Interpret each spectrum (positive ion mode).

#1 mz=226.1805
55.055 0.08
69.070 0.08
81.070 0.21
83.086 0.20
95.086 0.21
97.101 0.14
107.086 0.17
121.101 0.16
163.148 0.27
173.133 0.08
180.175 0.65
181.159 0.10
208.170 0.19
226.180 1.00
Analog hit: FA 13:1;O2 | [M+H-H2O]+ | delta -0.9840 | +HN -O. That gives C13H24NO2+. The formula is firmer than the structure. Eluted at 8.0 min.
Annotated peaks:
- 55.055 C4H7+
- 69.070 C5H9+
- 81.070 C6H9+
- 83.086 C6H11+
- 95.086 C7H11+
- 97.101 C7H13+
- 107.086 C8H11+
- 121.101 C9H13+
- 163.148 C12H19+ loss of CH5NO2
- 180.175 C12H22N+ loss of CH2O2
- 181.159 C12H21O+ loss of CH3NO
- 226.180 precursor

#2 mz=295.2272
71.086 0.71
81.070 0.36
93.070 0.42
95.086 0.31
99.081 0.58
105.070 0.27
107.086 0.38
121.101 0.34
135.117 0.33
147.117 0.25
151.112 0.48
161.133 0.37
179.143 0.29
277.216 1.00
The ion is C18H31O3+. Eluted at 11.2 min.
Annotated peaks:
- 71.086 C5H11+
- 81.070 C6H9+
- 93.070 C7H9+
- 95.086 C7H11+
- 99.081 C6H11O+
- 105.070 C8H9+
- 107.086 C8H11+
- 121.101 C9H13+
- 135.117 C10H15+
- 147.117 C11H15+
- 151.112 C10H15O+
- 161.133 C12H17+
- 179.143 C12H19O+
- 277.216 C18H29O2+ loss of H2O

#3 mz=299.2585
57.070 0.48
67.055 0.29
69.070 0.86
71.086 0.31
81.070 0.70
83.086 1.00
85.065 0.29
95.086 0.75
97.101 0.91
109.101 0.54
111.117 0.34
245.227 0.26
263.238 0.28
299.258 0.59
The ion is C18H35O3+. Eluted at 11.5 min.
Annotated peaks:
- 57.070 C4H9+
- 67.055 C5H7+
- 69.070 C5H9+
- 71.086 C5H11+
- 81.070 C6H9+
- 83.086 C6H11+
- 85.065 C5H9O+
- 95.086 C7H11+
- 97.101 C7H13+
- 109.101 C8H13+
- 111.117 C8H15+
- 245.227 C18H29+ loss of 3 H2O
- 299.258 precursor

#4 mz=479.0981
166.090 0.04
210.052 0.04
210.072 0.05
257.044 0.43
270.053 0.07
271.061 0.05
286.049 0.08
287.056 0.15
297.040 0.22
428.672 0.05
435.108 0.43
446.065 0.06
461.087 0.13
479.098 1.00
Likely formula C25H18O10 ([M+H]+, ion C25H19O10+). Eluted at 9.3 min.
Annotated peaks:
- 257.044 C14H9O5+
- 270.053 C15H10O5+•
- 271.061 C15H11O5+
- 297.040 C16H9O6+
- 435.108 C24H19O8+ loss of CO2
- 461.087 C25H17O9+ loss of H2O
- 479.098 precursor
Chance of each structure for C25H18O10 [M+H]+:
- COc1cc(C2Oc3cc(O)c4c(=O)cc(-c5ccc(O)cc5)oc4c3OC2C(=O)O)ccc1O (in silico) 0.12
- COc1cc(C2Oc3cc4oc(-c5ccc(O)cc5)cc(=O)c4c(O)c3OC2C(=O)O)ccc1O (in silico) 0.09
- not listed 0.79

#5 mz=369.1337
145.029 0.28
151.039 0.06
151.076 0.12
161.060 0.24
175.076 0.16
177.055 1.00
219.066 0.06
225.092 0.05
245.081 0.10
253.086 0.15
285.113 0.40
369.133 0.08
Putatively curcumin (C21H20O6, [M+H]+): COc1cc(C=CC(=O)CC(=O)C=Cc2ccc(O)c(OC)c2)ccc1O Ambiguous: COc1ccc(C=CC(=O)CC(=O)C=Cc2cccc(O)c2OC)cc1O fits too. (Phenylpropanoids and polyketides / Diarylheptanoids). Eluted at 10.3 min.
Annotated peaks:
- 145.029 C9H5O2+
- 151.039 C8H7O3+
- 151.076 C9H11O2+
- 161.060 C10H9O2+
- 175.076 C11H11O2+
- 177.055 C10H9O3+
- 219.066 C12H11O4+
- 225.092 C15H13O2+
- 245.081 C14H13O4+
- 253.086 C16H13O3+
- 285.113 C17H17O4+ loss of C4H4O2
- 369.133 precursor

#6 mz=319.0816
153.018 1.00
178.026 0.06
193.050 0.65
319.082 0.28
Likely formula C16H14O7 ([M+H]+, ion C16H15O7+). Eluted at 7.4 min.
Annotated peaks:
- 153.018 C7H5O4+
- 193.050 C10H9O4+
- 319.082 precursor

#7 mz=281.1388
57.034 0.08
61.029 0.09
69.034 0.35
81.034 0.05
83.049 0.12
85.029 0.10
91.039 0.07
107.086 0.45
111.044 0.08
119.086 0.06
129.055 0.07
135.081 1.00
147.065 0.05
The ion is C15H21O5+. Eluted at 10.3 min.
Annotated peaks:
- 57.034 C3H5O+
- 61.029 C2H5O2+
- 69.034 C4H5O+
- 81.034 C5H5O+
- 83.049 C5H7O+
- 85.029 C4H5O2+
- 91.039 C3H7O3+
- 107.086 C8H11+
- 111.044 C6H7O2+
- 119.086 C9H11+
- 129.055 C6H9O3+
- 135.081 C9H11O+
- 147.065 C6H11O4+
Chance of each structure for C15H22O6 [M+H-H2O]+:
- Cc1ccc(C2OC(CO)C(O)C(C(O)CO)O2)cc1C 0.27
- Cc1ccc(C2OCC(O)C(C(O)C(O)CO)O2)cc1C 0.09
- Cc1ccc(C2OCC(O)C(C(O)C(O)CO)O2)c(C)c1 0.07
- not listed 0.57

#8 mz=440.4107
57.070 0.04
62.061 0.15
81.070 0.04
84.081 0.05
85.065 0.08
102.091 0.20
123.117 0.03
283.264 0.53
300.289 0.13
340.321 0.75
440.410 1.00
Likely formula C27H53NO3 ([M+H]+, ion C27H54NO3+). Likely class: Fatty Acyls. Eluted at 10.5 min.
Annotated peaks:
- 57.070 C4H9+
- 62.061 C2H8NO+
- 81.070 C6H9+
- 84.081 C5H10N+
- 85.065 C5H9O+
- 102.091 C5H12NO+
- 123.117 C9H15+
- 283.264 C18H35O2+
- 300.289 C18H38NO2+
- 340.321 C21H42NO2+
- 440.410 precursor
Chance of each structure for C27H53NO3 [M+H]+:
- CCCCCCCCCCCCCCCC(=O)OCCN1C(C)(C)CC(O)CC1(C)C (in silico) 0.20
- not listed 0.80

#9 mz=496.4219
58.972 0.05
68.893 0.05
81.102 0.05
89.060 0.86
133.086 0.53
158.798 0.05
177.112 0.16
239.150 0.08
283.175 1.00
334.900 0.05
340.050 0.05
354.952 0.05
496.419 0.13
Likely formula C26H54O7 ([M+NH4]+, ion C26H58NO7+). Likely class: Organooxygen compounds. Eluted at 11.4 min.
Annotated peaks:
- 283.175 C12H27O7+
- 496.419 precursor
Chance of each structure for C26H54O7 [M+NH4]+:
- 3,6,9,12,15,18-Hexaoxadotriacontan-1-ol, CCCCCCCCCCCCCCOCCOCCOCCOCCOCCOCCO 0.30
- CCCCCCCCCCCCC(C)OCCOCCOCCOCCOCCOCCO (in silico) 0.07
- not listed 0.63

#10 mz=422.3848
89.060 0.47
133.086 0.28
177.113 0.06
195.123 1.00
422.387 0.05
Likely formula C23H48O5 ([M+NH4]+, ion C23H52NO5+). Eluted at 11.7 min.
Annotated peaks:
- 195.123 C8H19O5+
- 422.387 precursor
Chance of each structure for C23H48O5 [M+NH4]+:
- 2-[2-[2-(2-pentadecoxyethoxy)ethoxy]ethoxy]ethanol, CCCCCCCCCCCCCCCOCCOCCOCCOCCO 0.48
- not listed 0.52

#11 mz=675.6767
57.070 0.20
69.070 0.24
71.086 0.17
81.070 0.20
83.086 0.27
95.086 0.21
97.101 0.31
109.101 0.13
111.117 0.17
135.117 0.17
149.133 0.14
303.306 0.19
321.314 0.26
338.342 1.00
The ion is C44H87N2O2+. Likely class: Fatty Acyls. Eluted at 12.8 min.
Annotated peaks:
- 57.070 C4H9+
- 69.070 C5H9+
- 71.086 C5H11+
- 81.070 C6H9+
- 83.086 C6H11+
- 95.086 C7H11+
- 97.101 C7H13+
- 109.101 C8H13+
- 111.117 C8H15+
- 135.117 C10H15+
- 149.133 C11H17+
- 338.342 C22H44NO+

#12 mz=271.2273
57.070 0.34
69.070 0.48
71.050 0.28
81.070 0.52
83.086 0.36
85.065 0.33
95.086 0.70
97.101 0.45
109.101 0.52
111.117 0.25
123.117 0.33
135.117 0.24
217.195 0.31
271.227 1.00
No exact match. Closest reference: FA 18:2;O ([M+H]+ 297.2424), shifted by -26.0157 (-C2H2). Formula C16H30O3, [M+H]+. Probably C2H2 fewer; the site is not known. Treat the relationship as a lead only. Eluted at 11.1 min.
Annotated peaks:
- 57.070 C4H9+
- 69.070 C5H9+
- 71.050 C4H7O+
- 81.070 C6H9+
- 83.086 C6H11+
- 85.065 C5H9O+
- 95.086 C7H11+
- 97.101 C7H13+
- 109.101 C8H13+
- 111.117 C8H15+
- 123.117 C9H15+
- 135.117 C10H15+
- 217.195 C16H25+ loss of 3 H2O
- 271.227 precursor

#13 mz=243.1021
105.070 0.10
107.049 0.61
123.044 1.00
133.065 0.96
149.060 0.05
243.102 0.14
Equol, C15H14O3, [M+H]+, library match (level 2). SMILES Oc1ccc(C2COc3cc(O)ccc3C2)cc1. Eluted at 7.8 min.
Annotated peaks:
- 105.070 C8H9+
- 107.049 C7H7O+ hydroxybenzyl
- 123.044 C7H7O2+
- 133.065 C9H9O+
- 149.060 C9H9O2+ from *C1COc2cc(O)ccc2C1
- 243.102 precursor

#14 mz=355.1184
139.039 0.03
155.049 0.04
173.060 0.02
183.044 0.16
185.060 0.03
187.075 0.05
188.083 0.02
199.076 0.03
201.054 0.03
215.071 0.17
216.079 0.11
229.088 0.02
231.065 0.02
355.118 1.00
Likely formula C20H18O6 ([M+H]+, ion C20H19O6+). Eluted at 8.7 min.
Annotated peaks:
- 139.039 C7H7O3+
- 155.049 C11H7O+
- 173.060 C11H9O2+
- 183.044 C12H7O2+
- 185.060 C12H9O2+
- 187.075 C12H11O2+
- 188.083 C12H12O2+•
- 199.076 C13H11O2+
- 201.054 C12H9O3+
- 215.071 C13H11O3+
- 216.079 C13H12O3+•
- 231.065 C13H11O4+
- 355.118 precursor

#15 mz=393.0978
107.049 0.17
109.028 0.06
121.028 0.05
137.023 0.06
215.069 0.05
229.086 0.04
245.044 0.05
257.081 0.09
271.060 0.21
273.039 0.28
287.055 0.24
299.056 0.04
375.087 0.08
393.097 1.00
Ion formula probably C22H17O7+. Eluted at 7.8 min.
Annotated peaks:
- 107.049 C7H7O+
- 109.028 C6H5O2+
- 121.028 C7H5O2+
- 137.023 C7H5O3+
- 215.069 C13H11O3+
- 229.086 C14H13O3+
- 245.044 C13H9O5+
- 257.081 C15H13O4+
- 271.060 C15H11O5+
- 273.039 C14H9O6+
- 287.055 C15H11O6+
- 299.056 C16H11O6+ loss of C6H6O
- 375.087 C22H15O6+ loss of H2O
- 393.097 precursor

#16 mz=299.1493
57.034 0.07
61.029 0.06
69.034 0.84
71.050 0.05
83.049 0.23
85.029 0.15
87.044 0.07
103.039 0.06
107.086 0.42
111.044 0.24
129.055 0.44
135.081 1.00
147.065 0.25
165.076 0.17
Likely formula C15H22O6 ([M+H]+, ion C15H23O6+). Eluted at 10.3 min.
Annotated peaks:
- 57.034 C3H5O+
- 61.029 C2H5O2+
- 69.034 C4H5O+
- 71.050 C4H7O+
- 83.049 C5H7O+
- 85.029 C4H5O2+
- 87.044 C4H7O2+
- 103.039 C4H7O3+
- 107.086 C8H11+
- 111.044 C6H7O2+
- 129.055 C6H9O3+
- 135.081 C9H11O+
- 147.065 C6H11O4+
- 165.076 C6H13O5+
Chance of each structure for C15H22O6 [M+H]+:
- Cc1ccc(C2OCC(O)C(C(O)C(O)CO)O2)cc1C 0.14
- Cc1ccc(C2OC(CO)C(O)C(C(O)CO)O2)cc1C 0.11
- Cc1ccc(C2OCC(O)C(C(O)C(O)CO)O2)c(C)c1 0.05
- not listed 0.70

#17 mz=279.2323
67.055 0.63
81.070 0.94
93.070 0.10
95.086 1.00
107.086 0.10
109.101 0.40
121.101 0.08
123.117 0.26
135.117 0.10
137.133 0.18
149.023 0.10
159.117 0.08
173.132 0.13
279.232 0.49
The ion is C18H31O2+. Likely class: Fatty Acyls. Eluted at 11.0 min.
Annotated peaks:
- 67.055 C5H7+
- 81.070 C6H9+
- 93.070 C7H9+
- 95.086 C7H11+
- 107.086 C8H11+
- 109.101 C8H13+
- 121.101 C9H13+
- 123.117 C9H15+
- 135.117 C10H15+
- 137.133 C10H17+
- 279.232 precursor

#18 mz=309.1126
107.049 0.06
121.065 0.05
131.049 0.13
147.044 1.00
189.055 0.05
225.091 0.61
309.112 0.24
[M+H]+ of Bisdemethoxycurcumin (C19H16O4); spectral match. O=C(C=Cc1ccc(O)cc1)CC(=O)C=Cc1ccc(O)cc1 The isomer 5-hydroxy-1,7-bis(4-hydroxyphenyl)hepta-1,4,6-trien-3-one (O=C(C=Cc1ccc(O)cc1)C=C(O)C=Cc1ccc(O)cc1) fits about as well. Belongs to Phenylpropanoids and polyketides > Diarylheptanoids. Eluted at 8.0 min.
Annotated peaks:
- 107.049 C7H7O+
- 121.065 C8H9O+
- 131.049 C9H7O+
- 147.044 C9H7O2+
- 189.055 C11H9O3+
- 225.091 C15H13O2+ loss of C4H4O2
- 309.112 precursor

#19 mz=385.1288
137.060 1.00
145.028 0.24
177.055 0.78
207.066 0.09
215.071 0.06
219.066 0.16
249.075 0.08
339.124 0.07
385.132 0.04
Likely formula C21H20O7 ([M+H]+, ion C21H21O7+). Eluted at 7.4 min.
Annotated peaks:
- 137.060 C8H9O2+
- 145.028 C9H5O2+
- 177.055 C10H9O3+
- 207.066 C11H11O4+
- 215.071 C13H11O3+
- 219.066 C12H11O4+
- 249.075 C13H13O5+
- 385.132 precursor

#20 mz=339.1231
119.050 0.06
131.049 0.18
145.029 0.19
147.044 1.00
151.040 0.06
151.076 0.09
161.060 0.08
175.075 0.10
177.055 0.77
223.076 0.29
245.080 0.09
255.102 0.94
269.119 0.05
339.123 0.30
Demethoxycurcumin, C20H18O5, [M+H]+, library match (level 2). SMILES O(C)c1cc(C=CC(=O)CC(=O)C=Cc2ccc(O)cc2)ccc1O. (Phenylpropanoids and polyketides / Diarylheptanoids). Eluted at 8.2 min.
Annotated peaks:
- 119.050 C8H7O+ from *C=Cc1ccc(O)cc1
- 131.049 C9H7O+
- 145.029 C9H5O2+
- 147.044 C9H7O2+ coumaroyl acylium
- 151.040 C8H7O3+
- 151.076 C9H11O2+
- 161.060 C10H9O2+ from *CC(=O)C=Cc1ccc(O)cc1
- 175.075 C11H11O2+
- 177.055 C10H9O3+ feruloyl acylium
- 223.076 C15H11O2+
- 255.102 C16H15O3+ loss of C4H4O2
- 339.123 precursor

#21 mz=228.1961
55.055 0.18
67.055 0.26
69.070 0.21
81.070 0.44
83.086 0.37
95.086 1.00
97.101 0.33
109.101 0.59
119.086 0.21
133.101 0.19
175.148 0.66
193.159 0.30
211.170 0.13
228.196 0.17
The ion is C13H26NO2+. Likely class: Fatty Acyls. Eluted at 8.7 min.
Annotated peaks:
- 55.055 C4H7+
- 67.055 C5H7+
- 69.070 C5H9+
- 81.070 C6H9+
- 83.086 C6H11+
- 95.086 C7H11+
- 97.101 C7H13+
- 109.101 C8H13+
- 119.086 C9H11+
- 133.101 C10H13+ loss of C3H13NO2
- 175.148 C13H19+ loss of 2 H2O + NH3
- 193.159 C13H21O+ loss of H2O + NH3
- 211.170 C13H23O2+ loss of NH3
- 228.196 precursor

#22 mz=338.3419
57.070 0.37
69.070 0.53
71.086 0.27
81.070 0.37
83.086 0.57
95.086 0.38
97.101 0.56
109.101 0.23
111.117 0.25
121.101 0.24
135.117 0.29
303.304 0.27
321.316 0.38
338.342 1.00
The ion is C22H44NO+. Likely class: Fatty Acyls. May be an in-source fragment. Eluted at 12.8 min.
Annotated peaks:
- 57.070 C4H9+
- 69.070 C5H9+
- 71.086 C5H11+
- 81.070 C6H9+
- 83.086 C6H11+
- 95.086 C7H11+
- 97.101 C7H13+
- 109.101 C8H13+
- 111.117 C8H15+
- 121.101 C9H13+
- 135.117 C10H15+
- 303.304 C22H39+ loss of H2O + NH3
- 321.316 C22H41O+ loss of NH3
- 338.342 precursor

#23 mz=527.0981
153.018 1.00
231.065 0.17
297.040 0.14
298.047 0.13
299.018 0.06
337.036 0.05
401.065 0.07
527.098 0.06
Likely formula C29H18O10 ([M+H]+, ion C29H19O10+). Eluted at 8.9 min.
Annotated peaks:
- 153.018 C7H5O4+
- 231.065 C13H11O4+
- 297.040 C16H9O6+
- 298.047 C16H10O6+•
- 401.065 C23H13O7+
- 527.098 precursor

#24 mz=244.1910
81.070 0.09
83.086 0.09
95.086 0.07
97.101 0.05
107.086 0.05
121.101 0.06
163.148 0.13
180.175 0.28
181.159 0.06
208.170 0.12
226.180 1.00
Likely formula C13H25NO3 ([M+H]+, ion C13H26NO3+). Eluted at 8.0 min.
Annotated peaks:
- 81.070 C6H9+
- 83.086 C6H11+
- 95.086 C7H11+
- 97.101 C7H13+
- 107.086 C8H11+
- 121.101 C9H13+
- 163.148 C12H19+ loss of CH7NO3
- 180.175 C12H22N+ loss of CH2O2 + H2O
- 181.159 C12H21O+ loss of CH5NO2
- 208.170 C13H22NO+ loss of 2 H2O
- 226.180 C13H24NO2+ loss of H2O
Chance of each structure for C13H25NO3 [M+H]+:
- 13-amino-13-oxotridecanoic acid, NC(=O)CCCCCCCCCCCC(=O)O (in silico) 0.21
- not listed 0.79

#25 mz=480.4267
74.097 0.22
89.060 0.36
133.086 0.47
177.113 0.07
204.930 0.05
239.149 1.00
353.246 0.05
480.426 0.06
The ion is C26H58NO6+. Likely class: Organooxygen compounds. Eluted at 11.9 min.
Annotated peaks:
- 239.149 C10H23O6+
- 480.426 precursor

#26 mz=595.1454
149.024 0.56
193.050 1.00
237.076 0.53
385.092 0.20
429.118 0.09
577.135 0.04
The ion is C30H27O13+. Eluted at 10.3 min.
Annotated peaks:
- 149.024 C8H5O3+
- 193.050 C10H9O4+
- 237.076 C12H13O5+
- 385.092 C20H17O8+
- 429.118 C22H21O9+
- 577.135 C30H25O12+ loss of H2O

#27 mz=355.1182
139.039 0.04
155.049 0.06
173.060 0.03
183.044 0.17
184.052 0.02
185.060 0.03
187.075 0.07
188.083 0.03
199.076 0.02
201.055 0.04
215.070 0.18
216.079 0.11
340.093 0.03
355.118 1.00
Likely formula C20H18O6 ([M+H]+, ion C20H19O6+). Eluted at 8.0 min.
Annotated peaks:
- 139.039 C7H7O3+
- 155.049 C11H7O+
- 173.060 C11H9O2+
- 183.044 C12H7O2+
- 185.060 C12H9O2+
- 187.075 C12H11O2+
- 188.083 C12H12O2+•
- 199.076 C13H11O2+
- 201.055 C12H9O3+
- 215.070 C13H11O3+
- 216.079 C13H12O3+•
- 355.118 precursor

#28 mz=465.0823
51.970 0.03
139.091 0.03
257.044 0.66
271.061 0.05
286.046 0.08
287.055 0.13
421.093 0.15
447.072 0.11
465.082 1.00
Ion formula probably C24H17O10+. Eluted at 8.5 min.
Annotated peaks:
- 257.044 C14H9O5+
- 271.061 C15H11O5+
- 287.055 C15H11O6+
- 421.093 C23H17O8+ loss of CO2
- 447.072 C24H15O9+ loss of H2O
- 465.082 precursor

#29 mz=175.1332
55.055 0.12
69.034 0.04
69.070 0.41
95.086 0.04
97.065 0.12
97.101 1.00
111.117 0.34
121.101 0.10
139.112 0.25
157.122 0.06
Likely formula C9H18O3 ([M+H]+, ion C9H19O3+). Eluted at 10.7 min.
Annotated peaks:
- 55.055 C4H7+
- 69.034 C4H5O+
- 69.070 C5H9+
- 95.086 C7H11+ loss of C2H8O3
- 97.065 C6H9O+ loss of C3H10O2
- 97.101 C7H13+ loss of C2H6O3
- 111.117 C8H15+ loss of CH2O2 + H2O
- 121.101 C9H13+ loss of 3 H2O
- 139.112 C9H15O+ loss of 2 H2O
- 157.122 C9H17O2+ loss of H2O
Chance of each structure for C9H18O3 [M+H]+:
- Nonanoic acid, 3-hydroxy-, (S)-, CCCCCCC(O)CC(=O)O 0.06
- 3-hydroxy-4-methyloctanoic acid, CCCCC(C)C(O)CC(=O)O 0.05
- not listed 0.89

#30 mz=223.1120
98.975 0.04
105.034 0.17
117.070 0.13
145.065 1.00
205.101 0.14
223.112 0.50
Likely formula C16H14O ([M+H]+, ion C16H15O+). Eluted at 10.6 min.
Annotated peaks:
- 105.034 C7H5O+
- 117.070 C9H9+
- 145.065 C10H9O+ loss of C6H6
- 205.101 C16H13+ loss of H2O
- 223.112 precursor
Chance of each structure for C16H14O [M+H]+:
- 4-phenyl-3,4-dihydro-2H-naphthalen-1-one, O=C1CCC(c2ccccc2)c2ccccc21 0.09
- Dypnone, CC(=CC(=O)c1ccccc1)c1ccccc1 0.07
- not listed 0.84

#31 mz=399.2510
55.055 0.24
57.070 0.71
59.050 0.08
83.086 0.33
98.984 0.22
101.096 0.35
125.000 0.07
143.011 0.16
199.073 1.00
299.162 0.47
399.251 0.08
[M+H]+ of C18H39O7P: Tri(butoxyethyl)phosphate, CCCCOCCOP(=O)(OCCOCCCC)OCCOCCCC. Likely class: Organic phosphoric acids and derivatives. Eluted at 11.1 min.
Annotated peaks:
- 55.055 C4H7+
- 57.070 C4H9+ from *CCCC
- 59.050 C3H7O+
- 83.086 C6H11+
- 98.984 H4O4P+
- 101.096 C6H13O+ from *CCOCCCC
- 125.000 C2H6O4P+
- 143.011 C2H8O5P+
- 199.073 C6H16O5P+
- 299.162 C12H28O6P+ from *OP(=O)(OCCOCCCC)OCCOCCCC
- 399.251 precursor
Chance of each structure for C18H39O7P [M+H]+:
- Tri(butoxyethyl)phosphate, CCCCOCCOP(=O)(OCCOCCCC)OCCOCCCC 0.97
- not listed 0.03

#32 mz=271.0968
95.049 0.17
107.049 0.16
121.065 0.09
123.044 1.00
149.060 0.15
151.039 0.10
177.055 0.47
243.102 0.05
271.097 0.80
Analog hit: Dihydrodaidzein | O=C1c2ccc(O)cc2OCC1c1ccc(O)cc1 | [M+H]+ | delta +14.0157 | +CH2. Formula C16H14O4, [M+H]+. Reads as one more CH2 (methylated form or homolog). Treat the relationship as a lead only. Eluted at 8.5 min.
Annotated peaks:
- 95.049 C6H7O+
- 107.049 C7H7O+
- 121.065 C8H9O+
- 123.044 C7H7O2+
- 149.060 C9H9O2+
- 151.039 C8H7O3+
- 177.055 C10H9O3+ loss of C6H6O
- 243.102 C15H15O3+ loss of CO
- 271.097 precursor

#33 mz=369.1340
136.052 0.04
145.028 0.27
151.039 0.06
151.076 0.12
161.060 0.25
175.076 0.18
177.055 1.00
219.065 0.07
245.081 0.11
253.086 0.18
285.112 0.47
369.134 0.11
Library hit: curcumin; C21H20O6; [M+H]+; Oc1ccc(C=CC(=O)CC(=O)C=Cc2ccc(O)c(OC)c2)cc1OC. Ambiguous: COc1ccc(C=CC(=O)CC(=O)C=Cc2cccc(O)c2OC)cc1O fits too. Eluted at 8.2 min.
Annotated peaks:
- 145.028 C9H5O2+
- 151.039 C8H7O3+
- 151.076 C9H11O2+
- 161.060 C10H9O2+
- 175.076 C11H11O2+
- 177.055 C10H9O3+
- 219.065 C12H11O4+
- 245.081 C14H13O4+
- 253.086 C16H13O3+
- 285.112 C17H17O4+ loss of C4H4O2
- 369.134 precursor

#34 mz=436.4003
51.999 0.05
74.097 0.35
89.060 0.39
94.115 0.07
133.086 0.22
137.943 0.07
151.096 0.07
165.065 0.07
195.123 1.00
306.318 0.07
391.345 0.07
The ion is C24H54NO5+. Likely class: Organooxygen compounds. Eluted at 11.9 min.
Annotated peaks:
- 151.096 C6H15O4+
- 195.123 C8H19O5+

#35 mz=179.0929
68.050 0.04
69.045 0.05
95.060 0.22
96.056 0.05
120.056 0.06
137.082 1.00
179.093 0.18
The ion is C8H11N4O+. Eluted at 15.1 min.
Annotated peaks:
- 68.050 C4H6N+
- 69.045 C3H5N2+
- 95.060 C5H7N2+ loss of C3H4N2O
- 96.056 C4H6N3+ loss of C4H5NO
- 120.056 C6H6N3+ loss of C2H5NO
- 137.082 C6H9N4+ loss of C2H2O
- 179.093 precursor

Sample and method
Sample origin: Adlercreutzia equolifaciens
Acquired on: Q Exactive
Medium: PBS 1x enriched with chemical compounds
Material: bacterial culture
Extract: methanol-water 1:1
Method: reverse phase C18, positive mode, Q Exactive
Time: 120 h
Setting: anaerobic
Title: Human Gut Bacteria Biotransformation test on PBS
